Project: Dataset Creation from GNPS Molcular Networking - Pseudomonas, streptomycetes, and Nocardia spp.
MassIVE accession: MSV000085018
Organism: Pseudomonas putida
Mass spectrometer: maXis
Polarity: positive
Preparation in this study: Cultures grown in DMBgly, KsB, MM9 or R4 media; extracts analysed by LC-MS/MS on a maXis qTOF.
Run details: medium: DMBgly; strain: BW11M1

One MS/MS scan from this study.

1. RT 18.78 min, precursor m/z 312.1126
- s (30-100%): 170.0608 [C11H8NO+ (C9H6N2 lost)], 195.0559 [C12H7N2O+ (C8H7N lost)], 312.1136 [precursor]
- m (10-30%): 144.0447 [C9H6NO+ (C11H8N2 lost)], 196.0590, 284.1186 [C19H14N3+ (CO lost)], 285.1029 [C19H13N2O+ (HCN lost)]
- w (0-10%): 185.0723, 198.0573, 259.1230, 269.1084 [C19H13N2+ (HNCO lost)], 287.1194, 295.0882 [C20H11N2O+ (NH3 lost)], 295.1108, 297.1015

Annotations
1 (312.1126): Ion C20H14N3O+, likely [M+H]+ of C20H13N3O; structure open. (p = 0.76)
